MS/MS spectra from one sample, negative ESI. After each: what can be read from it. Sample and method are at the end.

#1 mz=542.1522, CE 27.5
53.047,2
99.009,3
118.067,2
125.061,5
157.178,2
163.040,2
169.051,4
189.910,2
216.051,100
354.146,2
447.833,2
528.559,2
C23H28NO14- fits the precursor and fragments; [M-H]- of C23H29NO14. Structure not assigned.
Fragment ions: 125.061 C7H9O2-; 169.051 C8H9O4-; 216.051 C8H10NO6-

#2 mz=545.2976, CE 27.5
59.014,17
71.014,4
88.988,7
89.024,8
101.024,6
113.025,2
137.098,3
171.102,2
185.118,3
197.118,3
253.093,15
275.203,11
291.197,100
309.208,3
The ion is C27H45O11-.
Fragment ions: 59.014 C2H3O2-; 88.988 C2HO4-; 89.024 C3H5O3-; 101.024 C4H5O3-; 253.093 C9H17O8-; 275.203 C18H27O2-; 291.197 C18H27O3-

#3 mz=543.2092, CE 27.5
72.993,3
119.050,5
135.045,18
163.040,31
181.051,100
The ion is C25H35O13-.
Fragment ions: 119.050 C8H7O-; 135.045 C8H7O2-; 163.040 C9H7O3-; 181.051 C9H9O4-

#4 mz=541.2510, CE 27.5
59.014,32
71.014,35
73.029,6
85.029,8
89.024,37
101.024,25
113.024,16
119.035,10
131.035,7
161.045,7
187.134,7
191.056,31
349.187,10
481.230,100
Likely formula C21H38O12 ([M+CH3COO]-, ion C23H41O14-).
Fragment ions: 59.014 C2H3O2-; 71.014 C3H3O2-; 73.029 C3H5O2-; 85.029 C4H5O2-; 89.024 C3H5O3-; 101.024 C4H5O3-; 113.024 C5H5O3-; 119.035 C4H7O4-; 131.035 C5H7O4-; 161.045 C6H9O5-; 187.134 C10H19O3-; 191.056 C7H11O6-; 349.187 C16H29O8-; 481.230 C21H37O12- (C2H4O2 lost)

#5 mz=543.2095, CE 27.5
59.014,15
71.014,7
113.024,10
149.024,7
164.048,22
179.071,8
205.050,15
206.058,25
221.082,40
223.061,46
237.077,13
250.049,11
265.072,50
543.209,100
Likely formula C25H36O13 ([M-H]-, ion C25H35O13-).
Fragment ions: 59.014 C2H3O2-; 71.014 C3H3O2-; 113.024 C5H5O3-; 149.024 C8H5O3-; 164.048 C9H8O3-•; 179.071 C10H11O3-; 205.050 C11H9O4-; 206.058 C11H10O4-•; 221.082 C12H13O4-; 223.061 C11H11O5-; 237.077 C12H13O5-; 250.049 C12H10O6-•; 265.072 C13H13O6-; 543.209 C25H35O13- (precursor)

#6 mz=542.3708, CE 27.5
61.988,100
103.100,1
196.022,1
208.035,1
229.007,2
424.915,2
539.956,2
Not annotated.

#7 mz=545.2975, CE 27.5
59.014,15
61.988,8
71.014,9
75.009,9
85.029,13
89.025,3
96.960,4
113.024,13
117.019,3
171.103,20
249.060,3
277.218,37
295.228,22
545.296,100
The ion is C27H45O11-.
Fragment ions: 59.014 C2H3O2-; 71.014 C3H3O2-; 75.009 C2H3O3-; 85.029 C4H5O2-; 89.025 C3H5O3-; 113.024 C5H5O3-; 117.019 C4H5O4-; 171.103 C9H15O3-; 277.218 C18H29O2-; 295.228 C18H31O3-; 545.296 C27H45O11- (precursor)

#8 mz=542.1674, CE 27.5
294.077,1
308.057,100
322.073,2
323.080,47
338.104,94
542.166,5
Likely formula C27H29NO11 ([M-H]-, ion C27H28NO11-).
Fragment ions: 308.057 C17H10NO5-; 323.080 C18H13NO5-•; 338.104 C19H16NO5-; 542.166 C27H28NO11- (precursor)

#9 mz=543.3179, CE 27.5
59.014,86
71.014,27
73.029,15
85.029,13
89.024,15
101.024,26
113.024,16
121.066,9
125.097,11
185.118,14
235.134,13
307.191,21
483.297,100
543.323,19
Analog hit: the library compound | C=C1C(OC2OC(CO)C(O)C(O)C2O)CC2C(C)(C)C(O)CCC2(C)C1CCC(C)=CCO | [M+HCOO]- | delta +14.0157 | +CH2. Formula C27H46O8, [M+HCOO]-. The link is tentative.
Fragment ions: 59.014 C2H3O2-; 71.014 C3H3O2-; 73.029 C3H5O2-; 85.029 C4H5O2-; 89.024 C3H5O3-; 101.024 C4H5O3-; 113.024 C5H5O3-; 483.297 C26H43O8- (C2H4O2 lost); 543.323 C28H47O10- (precursor)

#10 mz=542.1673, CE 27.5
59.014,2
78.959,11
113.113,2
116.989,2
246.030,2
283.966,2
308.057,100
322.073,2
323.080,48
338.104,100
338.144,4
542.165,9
Likely formula C27H29NO11 ([M-H]-, ion C27H28NO11-).
Fragment ions: 308.057 C17H10NO5-; 323.080 C18H13NO5-•; 338.104 C19H16NO5-; 542.165 C27H28NO11- (precursor)

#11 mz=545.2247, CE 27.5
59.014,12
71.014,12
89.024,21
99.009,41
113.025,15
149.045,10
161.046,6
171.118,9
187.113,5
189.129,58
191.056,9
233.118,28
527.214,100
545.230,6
Likely formula C25H38O13 ([M-H]-, ion C25H37O13-).
Fragment ions: 59.014 C2H3O2-; 71.014 C3H3O2-; 89.024 C3H5O3-; 99.009 C4H3O3-; 113.025 C5H5O3-; 149.045 C5H9O5-; 161.046 C6H9O5-; 171.118 C13H15-; 187.113 C13H15O-; 189.129 C13H17O-; 191.056 C7H11O6-; 233.118 C14H17O3-; 527.214 C25H35O12- (H2O lost); 545.230 C25H37O13- (precursor)

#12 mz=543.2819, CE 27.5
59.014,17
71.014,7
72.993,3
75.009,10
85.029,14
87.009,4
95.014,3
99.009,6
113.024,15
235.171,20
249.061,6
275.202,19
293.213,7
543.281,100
The ion is C27H43O11-.
Fragment ions: 59.014 C2H3O2-; 71.014 C3H3O2-; 72.993 C2HO3-; 75.009 C2H3O3-; 85.029 C4H5O2-; 87.009 C3H3O3-; 95.014 C5H3O2-; 99.009 C4H3O3-; 113.024 C5H5O3-; 235.171 C15H23O2-; 249.061 C9H13O8-; 275.202 C18H27O2-; 293.213 C18H29O3-; 543.281 C27H43O11- (precursor)

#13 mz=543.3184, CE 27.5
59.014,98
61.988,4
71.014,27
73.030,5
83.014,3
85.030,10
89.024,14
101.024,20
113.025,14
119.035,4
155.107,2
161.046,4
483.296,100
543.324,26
The ion is C28H47O10-.
Fragment ions: 59.014 C2H3O2-; 71.014 C3H3O2-; 73.030 C3H5O2-; 85.030 C4H5O2-; 89.024 C3H5O3-; 101.024 C4H5O3-; 113.025 C5H5O3-; 119.035 C4H7O4-; 161.046 C6H9O5-; 483.296 C26H43O8- (C2H4O2 lost); 543.324 C28H47O10- (precursor)

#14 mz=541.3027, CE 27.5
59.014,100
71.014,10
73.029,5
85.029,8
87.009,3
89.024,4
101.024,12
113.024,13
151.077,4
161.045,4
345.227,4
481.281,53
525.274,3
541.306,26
The ion is C28H45O10-.
Fragment ions: 59.014 C2H3O2-; 71.014 C3H3O2-; 73.029 C3H5O2-; 85.029 C4H5O2-; 89.024 C3H5O3-; 101.024 C4H5O3-; 113.024 C5H5O3-; 151.077 C9H11O2-; 161.045 C6H9O5-; 481.281 C26H41O8- (C2H4O2 lost); 541.306 C28H45O10- (precursor)

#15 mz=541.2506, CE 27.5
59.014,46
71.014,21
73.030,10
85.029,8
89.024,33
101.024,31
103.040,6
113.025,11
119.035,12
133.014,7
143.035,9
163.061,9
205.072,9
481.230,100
Likely formula C21H38O12 ([M+CH3COO]-, ion C23H41O14-).
Fragment ions: 59.014 C2H3O2-; 71.014 C3H3O2-; 73.030 C3H5O2-; 85.029 C4H5O2-; 89.024 C3H5O3-; 101.024 C4H5O3-; 103.040 C4H7O3-; 113.025 C5H5O3-; 119.035 C4H7O4-; 133.014 C4H5O5-; 143.035 C6H7O4-; 163.061 C6H11O5-; 205.072 C8H13O6-; 481.230 C21H37O12- (C2H4O2 lost)

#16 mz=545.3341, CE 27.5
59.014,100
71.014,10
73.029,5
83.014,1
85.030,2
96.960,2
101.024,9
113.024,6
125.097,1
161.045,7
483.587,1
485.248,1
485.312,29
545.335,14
The ion is C28H49O10-.
Fragment ions: 59.014 C2H3O2-; 71.014 C3H3O2-; 73.029 C3H5O2-; 101.024 C4H5O3-; 113.024 C5H5O3-; 161.045 C6H9O5-; 485.312 C26H45O8- (C2H4O2 lost); 545.335 C28H49O10- (precursor)

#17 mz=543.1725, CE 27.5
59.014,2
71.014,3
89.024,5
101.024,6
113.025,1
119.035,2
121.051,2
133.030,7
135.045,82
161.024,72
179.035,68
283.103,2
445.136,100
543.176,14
Likely formula C24H32O14 ([M-H]-, ion C24H31O14-).
Fragment ions: 89.024 C3H5O3-; 101.024 C4H5O3-; 133.030 C8H5O2-; 135.045 C8H7O2-; 161.024 C9H5O3-; 179.035 C9H7O4-; 445.136 C19H25O12- (C5H6O2 lost); 543.176 C24H31O14- (precursor)

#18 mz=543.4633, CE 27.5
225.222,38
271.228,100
The ion is C32H63O6-.
Fragment ions: 225.222 C15H29O-; 271.228 C16H31O3-

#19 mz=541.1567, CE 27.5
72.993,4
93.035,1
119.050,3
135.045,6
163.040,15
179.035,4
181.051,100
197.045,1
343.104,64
The ion is C24H29O14-.
Ranked candidates for C23H28O12 [M+HCOO]-: COc1ccc(C(=O)OC2C3C=COC(OC4OC(CO)C(O)C(O)C4O)C3C3(CO)OC23)cc1 (13%); other (87%)
Fragment ions: 72.993 C2HO3-; 135.045 C8H7O2-; 163.040 C9H7O3-; 181.051 C9H9O4-; 343.104 C15H19O9-

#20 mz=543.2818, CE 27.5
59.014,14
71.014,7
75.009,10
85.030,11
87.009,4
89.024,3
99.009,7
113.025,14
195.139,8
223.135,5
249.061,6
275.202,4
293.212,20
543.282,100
The ion is C27H43O11-.
Fragment ions: 59.014 C2H3O2-; 71.014 C3H3O2-; 75.009 C2H3O3-; 85.030 C4H5O2-; 87.009 C3H3O3-; 89.024 C3H5O3-; 99.009 C4H3O3-; 113.025 C5H5O3-; 195.139 C12H19O2-; 223.135 C13H19O3-; 249.061 C9H13O8-; 275.202 C18H27O2-; 293.212 C18H29O3-; 543.282 C27H43O11- (precursor)

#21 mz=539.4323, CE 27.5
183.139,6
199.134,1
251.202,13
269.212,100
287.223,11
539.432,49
The ion is C32H59O6-.
Fragment ions: 183.139 C11H19O2-; 251.202 C16H27O2-; 269.212 C16H29O3-; 287.223 C16H31O4-; 539.432 C32H59O6- (precursor)

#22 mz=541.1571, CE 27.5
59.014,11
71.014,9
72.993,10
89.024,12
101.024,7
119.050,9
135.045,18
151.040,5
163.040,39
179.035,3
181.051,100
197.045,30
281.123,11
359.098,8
Likely formula C24H30O14 ([M-H]-, ion C24H29O14-).
Fragment ions: 59.014 C2H3O2-; 71.014 C3H3O2-; 72.993 C2HO3-; 89.024 C3H5O3-; 101.024 C4H5O3-; 119.050 C8H7O-; 135.045 C8H7O2-; 151.040 C8H7O3-; 163.040 C9H7O3-; 181.051 C9H9O4-; 197.045 C9H9O5-; 281.123 C11H21O8-; 359.098 C15H19O10-

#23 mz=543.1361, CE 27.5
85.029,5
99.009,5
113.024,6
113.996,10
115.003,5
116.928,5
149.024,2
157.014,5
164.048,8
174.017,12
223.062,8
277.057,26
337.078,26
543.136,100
Likely formula C23H28O15 ([M-H]-, ion C23H27O15-).
Fragment ions: 85.029 C4H5O2-; 99.009 C4H3O3-; 113.024 C5H5O3-; 113.996 C4H2O4-•; 115.003 C4H3O4-; 149.024 C8H5O3-; 157.014 C6H5O5-; 164.048 C9H8O3-•; 174.017 C6H6O6-•; 223.062 C11H11O5-; 277.057 C10H13O9-; 337.078 C12H17O11-; 543.136 C23H27O15- (precursor)

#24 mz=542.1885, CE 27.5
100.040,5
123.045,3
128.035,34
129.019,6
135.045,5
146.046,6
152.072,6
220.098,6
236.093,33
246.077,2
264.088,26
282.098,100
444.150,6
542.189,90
Formula only (level 4): ion C24H32NO13-; adduct uncertain.
Fragment ions: 100.040 C4H6NO2-; 128.035 C5H6NO3-; 129.019 C5H5O4-; 135.045 C8H7O2-; 146.046 C5H8NO4-; 152.072 C8H10NO2-; 220.098 C12H14NO3-; 236.093 C12H14NO4-; 264.088 C13H14NO5-; 282.098 C13H16NO6-; 444.150 C19H26NO11- (C5H6O2 lost); 542.189 C24H32NO13- (precursor)

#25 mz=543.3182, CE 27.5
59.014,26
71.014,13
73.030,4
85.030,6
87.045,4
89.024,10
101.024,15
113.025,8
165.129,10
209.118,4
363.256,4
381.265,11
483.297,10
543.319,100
The ion is C28H47O10-.
Fragment ions: 59.014 C2H3O2-; 71.014 C3H3O2-; 73.030 C3H5O2-; 85.030 C4H5O2-; 87.045 C4H7O2-; 89.024 C3H5O3-; 101.024 C4H5O3-; 113.025 C5H5O3-; 165.129 C11H17O-; 209.118 C12H17O3-; 363.256 C22H35O4-; 381.265 C22H37O5-; 483.297 C26H43O8- (C2H4O2 lost); 543.319 C28H47O10- (precursor)

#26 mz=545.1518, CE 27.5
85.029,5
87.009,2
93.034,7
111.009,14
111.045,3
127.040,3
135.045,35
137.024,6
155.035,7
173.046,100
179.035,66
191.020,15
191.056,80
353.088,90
Tentative composition C23H29O15-.
Fragment ions: 85.029 C4H5O2-; 93.034 C6H5O-; 111.009 C5H3O3-; 135.045 C8H7O2-; 137.024 C7H5O3-; 155.035 C7H7O4-; 173.046 C7H9O5-; 179.035 C9H7O4-; 191.020 C6H7O7-; 191.056 C7H11O6-; 353.088 C16H17O9-

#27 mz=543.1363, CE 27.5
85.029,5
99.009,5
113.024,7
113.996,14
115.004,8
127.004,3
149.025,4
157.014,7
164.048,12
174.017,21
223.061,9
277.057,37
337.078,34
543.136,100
Likely formula C23H28O15 ([M-H]-, ion C23H27O15-).
Fragment ions: 85.029 C4H5O2-; 99.009 C4H3O3-; 113.024 C5H5O3-; 113.996 C4H2O4-•; 115.004 C4H3O4-; 127.004 C5H3O4-; 149.025 C8H5O3-; 157.014 C6H5O5-; 164.048 C9H8O3-•; 174.017 C6H6O6-•; 223.061 C11H11O5-; 277.057 C10H13O9-; 337.078 C12H17O11-; 543.136 C23H27O15- (precursor)

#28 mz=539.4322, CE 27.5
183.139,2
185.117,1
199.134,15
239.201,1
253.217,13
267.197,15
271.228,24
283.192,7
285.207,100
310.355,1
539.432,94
The ion is C32H59O6-.
Fragment ions: 199.134 C11H19O3-; 253.217 C16H29O2-; 267.197 C16H27O3-; 271.228 C16H31O3-; 283.192 C16H27O4-; 285.207 C16H29O4-; 539.432 C32H59O6- (precursor)

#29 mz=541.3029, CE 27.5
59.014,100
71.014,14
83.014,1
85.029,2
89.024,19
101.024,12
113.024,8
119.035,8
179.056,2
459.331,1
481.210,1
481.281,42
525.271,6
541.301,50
The ion is C28H45O10-.
Fragment ions: 59.014 C2H3O2-; 71.014 C3H3O2-; 89.024 C3H5O3-; 101.024 C4H5O3-; 113.024 C5H5O3-; 119.035 C4H7O4-; 481.281 C26H41O8- (C2H4O2 lost); 525.271 C27H41O10- (CH4 lost); 541.301 C28H45O10- (precursor)

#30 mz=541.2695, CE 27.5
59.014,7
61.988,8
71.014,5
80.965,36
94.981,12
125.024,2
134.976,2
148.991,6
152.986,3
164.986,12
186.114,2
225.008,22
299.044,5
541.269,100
The ion is C24H45O11S-.
Fragment ions: 59.014 C2H3O2-; 71.014 C3H3O2-; 80.965 HO3S-; 94.981 CH3O3S-; 125.024 C6H5O3-; 134.976 C3H3O4S-; 148.991 C4H5O4S-; 152.986 C3H5O5S-; 164.986 C4H5O5S-; 225.008 C6H9O7S-; 299.044 C9H15O9S-; 541.269 C24H45O11S- (precursor)

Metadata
Study organism: Coptis chinensis
Instrument: Q Exactive
Title: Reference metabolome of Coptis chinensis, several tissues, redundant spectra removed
